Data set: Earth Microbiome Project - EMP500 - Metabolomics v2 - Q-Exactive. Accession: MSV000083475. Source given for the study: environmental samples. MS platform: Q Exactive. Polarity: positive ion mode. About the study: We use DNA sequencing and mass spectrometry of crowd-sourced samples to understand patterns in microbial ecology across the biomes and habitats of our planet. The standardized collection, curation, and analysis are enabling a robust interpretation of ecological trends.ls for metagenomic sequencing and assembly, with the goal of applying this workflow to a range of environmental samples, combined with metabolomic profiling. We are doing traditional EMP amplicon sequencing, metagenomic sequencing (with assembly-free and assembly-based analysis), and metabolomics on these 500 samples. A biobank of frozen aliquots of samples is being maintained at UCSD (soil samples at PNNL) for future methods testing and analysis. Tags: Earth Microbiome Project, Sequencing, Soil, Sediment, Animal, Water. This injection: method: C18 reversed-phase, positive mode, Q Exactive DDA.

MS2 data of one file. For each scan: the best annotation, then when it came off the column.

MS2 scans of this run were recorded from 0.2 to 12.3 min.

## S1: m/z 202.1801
MAJOR, over 25%: 202.180 [C11H24NO2+ (precursor)], 102.091 [C5H12NO+ (C6H12O lost)] | MINOR, up to 25%: 62.060 [C2H8NO+ (C9H16O lost)], 123.117, 146.117 [C7H16NO2+ (C4H8 lost)], 85.065 [C5H9O+ (C6H15NO lost)], 81.070 [C6H9+ (C5H15NO2 lost)], 58.066, 140.143
ID: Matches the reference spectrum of 4-Hydroxy-1-(2-hydroxyethyl)-2,2,6,6-tetramethylpiperidine. Formula C11H23NO2, ion [M+H]+, structure CC1(C)CC(O)CC(C)(C)N1CCO. Elutes at 0.4 min.

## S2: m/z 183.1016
MAJOR, over 25%: 99.044 [C5H7O2+ (C5H8O lost)], 183.102 [C10H15O3+ (precursor)] | MINOR, up to 25%: 155.106 [C9H15O2+ (CO lost)], 165.091 [C10H13O2+ (H2O lost)], 127.075 [C7H11O2+ (C3H4O lost)], 125.060 [C7H9O2+ (C3H6O lost)], 123.080 [C8H11O+ (C2H4O2 lost)], 137.096 [C9H13O+ (CH2O2 lost)], 95.086 [C7H11+ (C3H4O3 lost)], 71.049 [C4H7O+ (C6H8O2 lost)]
ID: Ion formula C10H15O3+; adduct and structure open. Confidence 1.00. Elutes at 1.3 min.

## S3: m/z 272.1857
MAJOR, over 25%: 58.066 [C3H8N+], 272.186 [C14H26NO4+ (precursor)] | MINOR, up to 25%: 123.117, 81.070 [C6H9+ (C8H17NO4 lost)], 140.143 [C9H18N+ (C5H8O4 lost)], 115.039 [C5H7O3+ (C9H19NO lost)], 84.081 [C5H10N+ (C9H16O4 lost)], 162.889
ID: Ion C14H26NO4+, likely [M+H]+ of C14H25NO4; structure open. Confidence 0.98. Elutes at 2.2 min.
Structure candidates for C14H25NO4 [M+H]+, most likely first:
- COC(=O)CCC(=O)OC1CC(C)(C)NC(C)(C)C1 (25%)
- CC1(C)CC(OC(=O)CCCC(=O)O)CC(C)(C)N1 (23%)
- CC(CC(=O)OC1CC(C)(C)NC(C)(C)C1)C(=O)O (4%)
- not listed (48%)

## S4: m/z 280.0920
MAJOR, over 25%: 221.019 [C5H11NaO6P+ (C3H9N lost)], 104.107 [C5H14NO+ choline], 280.092 [C8H20NNaO6P+ (precursor)] | MINOR, up to 25%: 86.097 [C5H12N+ (C3H8NaO6P lost)], 80.948
ID: Best structure, with high confidence: Glycero-3-phosphocholine, C[N+](C)(C)CCOP(=O)([O-])OCC(O)CO (C8H20NO6P, [M+Na]+). Likely class: Glycerophospholipids. Confidence 0.98. Elutes at 0.3 min.
Structure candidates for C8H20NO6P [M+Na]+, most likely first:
- Glycero-3-phosphocholine, C[N+](C)(C)CCOP(=O)([O-])OCC(O)CO (98%)
- not listed (2%)

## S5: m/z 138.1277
MAJOR, over 25%: 138.128 [C9H16N+ (precursor)], 121.101 | MINOR, up to 25%: 128.951, 55.935, 93.070 [C7H9+ (C2H7N lost)], 96.081 [C6H10N+ (C3H6 lost)], 88.968, 82.065 [C5H8N+ (C4H8 lost)], 79.054 [C6H7+ (C3H9N lost)], 114.971
ID: Ion formula C9H16N+; adduct and structure open. Confidence 0.99. Elutes at 0.5 min.

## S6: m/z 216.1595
MAJOR, over 25%: 198.149 [C11H20NO2+ (H2O lost)], 86.060 [C4H8NO+ (C7H14O2 lost)], 87.044 [C4H7O2+ (C7H15NO lost)] | MINOR, up to 25%: 216.159 [C11H22NO3+ (precursor)], 157.026, 130.123 [C7H16NO+ (C4H6O2 lost)], 98.060 [C5H8NO+ (C6H14O2 lost)], 95.085 [C7H11+ (C4H11NO3 lost)], 100.075, 65.979
ID: Ion C11H22NO3+, likely [M+H]+ of C11H21NO3; structure open. Likely class: Carboxylic acids and derivatives. Confidence 0.93. Elutes at 2.1 min.

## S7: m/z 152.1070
MAJOR, over 25%: 152.107 [C9H14NO+ (precursor)] | MINOR, up to 25%: 124.112 [C8H14N+ (CO lost)], 59.073, 107.959, 107.086 [C8H11+ (CH3NO lost)], 108.081 [C7H10N+ (C2H4O lost)], 58.066 [C3H8N+ (C6H6O lost)], 109.089, 128.987, 110.035
ID: Ion formula C9H14NO+; adduct and structure open. Confidence 0.98. Elutes at 0.5 min.

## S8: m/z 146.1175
MAJOR, over 25%: 87.044 [C4H7O2+ (C3H9N lost)] | MINOR, up to 25%: 86.097 [C5H12N+ (C2H4O2 lost)], 146.117 [C7H16NO2+ (precursor)], 60.081 [C3H10N+ (C4H6O2 lost)], 128.019
ID: Ion formula C7H16NO2+; adduct and structure open. Likely class: Carboxylic acids and derivatives. Confidence 1.00. Elutes at 0.3 min.
